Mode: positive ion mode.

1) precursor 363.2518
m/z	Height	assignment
363.254	92.2	C22H35O4+ precursor
345.244	40.2	C22H33O3+
327.231	100.0	C22H31O2+
159.117	37.0	C12H15+
157.102	44.4	C12H13+
133.102	37.8	C10H13+
131.086	48.8	C10H11+
126.091	67.7
119.085	47.6	C9H11+
107.086	48.0	C8H11+
95.086	56.0	C7H11+
93.070	44.4	C7H9+
91.054	39.9	C7H7+
83.086	82.8	C6H11+
81.070	63.8	C6H9+
69.070	46.8	C5H9+
57.070	52.2	C4H9+
55.055	61.7	C4H7+
Call: The ion is C22H35O4+. Retention 3.3 min.

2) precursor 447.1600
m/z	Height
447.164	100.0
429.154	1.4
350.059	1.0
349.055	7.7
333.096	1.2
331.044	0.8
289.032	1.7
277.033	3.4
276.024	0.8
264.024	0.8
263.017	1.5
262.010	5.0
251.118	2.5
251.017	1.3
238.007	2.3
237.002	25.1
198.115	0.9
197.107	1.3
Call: Unknown. Retention 3.3 min.

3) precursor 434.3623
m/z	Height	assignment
434.362	45.7	C27H48NO3+ precursor
417.247	31.5
399.326	100.0	C27H43O2+
375.219	43.6
337.251	24.2
309.122	26.0
250.133	33.5
175.148	28.8	C13H19+
161.132	68.1	C12H17+
149.132	31.9	C11H17+
147.117	34.3	C11H15+
135.117	44.8	C10H15+
133.101	26.8	C10H13+
121.101	40.1	C9H13+
109.101	32.7	C8H13+
107.085	37.0	C8H11+
95.085	54.3	C7H11+
81.070	46.0	C6H9+
Call: The ion is C27H48NO3+. Retention 3.3 min.
Structure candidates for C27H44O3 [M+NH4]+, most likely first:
3-hydroxy-5-cholestenoic acid, CC(CCCC(C)C1CCC2C3CC=C4CC(O)CCC4(C)C3CCC12C)C(=O)O 0.30
none of these 0.70

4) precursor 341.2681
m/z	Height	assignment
323.258	52.1
305.246	32.2	C20H33O2+
135.117	36.6	C10H15+
133.101	56.3	C10H13+
127.039	60.4
123.117	42.0	C9H15+
121.101	33.1	C9H13+
119.085	33.4	C9H11+
109.101	60.9	C8H13+
107.085	45.2	C8H11+
95.086	100.0	C7H11+
93.070	33.6	C7H9+
87.044	32.5	C4H7O2+
83.086	40.1	C6H11+
81.070	86.2	C6H9+
81.034	35.9	C5H5O+
69.070	50.2	C5H9+
57.070	33.8	C4H9+
Call: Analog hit: FA 20:3;O2 | [M+H]+ | delta +2.0157 | +H2. Ion C20H37O4+, neutral C20H36O4. Suggests two more hydrogens (a reduced form). Treat the relationship as a lead only. Retention 3.3 min.

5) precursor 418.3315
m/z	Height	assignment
418.331	100.0	C26H44NO3+ precursor
383.294	55.9	C26H39O2+
272.128	14.4
257.226	57.2	C19H29+
175.148	18.4	C13H19+
163.148	14.6	C12H19+
161.132	24.2	C12H17+
149.133	23.0	C11H17+
147.117	26.0	C11H15+
135.117	29.0	C10H15+
121.101	23.1	C9H13+
119.086	12.6	C9H11+
109.101	28.6	C8H13+
107.085	23.3	C8H11+
97.065	52.0	C6H9O+
95.085	32.2	C7H11+
83.086	14.6	C6H11+
81.070	30.8	C6H9+
Call: The ion is C26H44NO3+. Retention 3.3 min.

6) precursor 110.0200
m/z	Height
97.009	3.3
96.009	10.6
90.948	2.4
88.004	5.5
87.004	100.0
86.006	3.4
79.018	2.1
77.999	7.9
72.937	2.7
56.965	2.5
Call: No annotation. Retention 3.5 min.

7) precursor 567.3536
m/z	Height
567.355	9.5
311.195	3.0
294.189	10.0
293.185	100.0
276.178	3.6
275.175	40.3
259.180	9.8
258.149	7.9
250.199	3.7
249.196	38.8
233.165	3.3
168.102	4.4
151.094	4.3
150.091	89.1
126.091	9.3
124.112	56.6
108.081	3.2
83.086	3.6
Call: No annotation. Retention 3.6 min.

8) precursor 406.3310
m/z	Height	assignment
389.324	16.5
388.321	100.0	C25H42NO2+
371.295	54.5	C25H39O2+
321.259	10.8	C24H33+
215.179	13.8	C16H23+
161.132	18.2	C12H17+
159.117	10.4	C12H15+
149.133	15.1	C11H17+
147.117	17.8	C11H15+
135.117	16.3	C10H15+
133.101	15.6	C10H13+
121.101	14.4	C9H13+
119.085	10.3	C9H11+
109.101	19.8	C8H13+
107.085	17.1	C8H11+
95.085	20.3	C7H11+
93.070	14.6	C7H9+
81.070	25.7	C6H9+
Call: C25H44NO3+; most likely C25H43NO3 as [M+H]+. No structure assigned. Retention 3.6 min.
Structure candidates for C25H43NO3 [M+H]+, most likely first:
COC(=O)CCC(C)C1CCC2C3CCC4CC(N)CCC4(C)C3CC(O)C12C (in silico) 0.11
COC(=O)CCC(C)C1CCC2C3C(O)CC4CC(N)CCC4(C)C3CCC12C 0.04
COC(=O)CCC(C)C1CCC2C3CCC4CC(O)CCC4(C)C3CC(N)C12C 0.03
none of these 0.82

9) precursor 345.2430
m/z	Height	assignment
327.233	35.6	C22H31O2+
157.101	28.5	C12H13+
147.117	42.2	C11H15+
133.101	28.2	C10H13+
133.086	51.6
131.086	35.3	C10H11+
121.101	30.2	C9H13+
119.085	37.7	C9H11+
117.070	29.5	C9H9+
105.070	36.8	C8H9+
95.086	42.6	C7H11+
93.070	41.7	C7H9+
91.054	38.7	C7H7+
89.060	100.0
81.070	48.5	C6H9+
79.054	32.3	C6H7+
71.049	57.9	C4H7O+
67.055	37.7	C5H7+
Call: The ion is C22H33O3+. Retention 3.7 min.

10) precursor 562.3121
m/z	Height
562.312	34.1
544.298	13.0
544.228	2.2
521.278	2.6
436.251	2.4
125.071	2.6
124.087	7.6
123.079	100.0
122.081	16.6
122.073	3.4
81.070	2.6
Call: No annotation. Retention 3.8 min.

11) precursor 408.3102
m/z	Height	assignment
391.285	17.7	C24H39O4+
374.277	8.3
373.274	74.5	C24H37O3+
356.267	8.8
355.263	76.2	C24H35O2+
337.252	24.5	C24H33O+
319.242	6.9
310.260	11.8
309.257	100.0	C23H33+
245.153	6.1
215.179	10.6	C16H23+
213.164	6.6	C16H21+
201.164	6.7	C15H21+
199.148	7.6	C15H19+
159.117	5.8	C12H15+
149.132	13.2	C11H17+
147.117	6.9	C11H15+
145.101	34.4	C11H13+
Call: Formula C24H38O4, ion [M+NH4]+. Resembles 12-Ketolithocholic acid (CC(CCC(=O)O)C1CCC2C3CCC4CC(O)CCC4(C)C3CC(=O)C12C) but not peak for peak; possibly an isomer. Retention 3.8 min.

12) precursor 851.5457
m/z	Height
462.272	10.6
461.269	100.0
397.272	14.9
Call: Not annotated. Retention 3.8 min.

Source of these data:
Source given for the study: environmental samples
Instrument: Q Exactive
Study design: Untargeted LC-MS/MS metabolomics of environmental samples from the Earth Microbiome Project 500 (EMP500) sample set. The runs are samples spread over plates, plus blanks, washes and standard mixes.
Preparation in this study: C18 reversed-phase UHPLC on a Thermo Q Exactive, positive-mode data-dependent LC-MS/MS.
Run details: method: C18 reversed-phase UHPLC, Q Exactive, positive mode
Study: EMP 500 Metabolomics
Keywords: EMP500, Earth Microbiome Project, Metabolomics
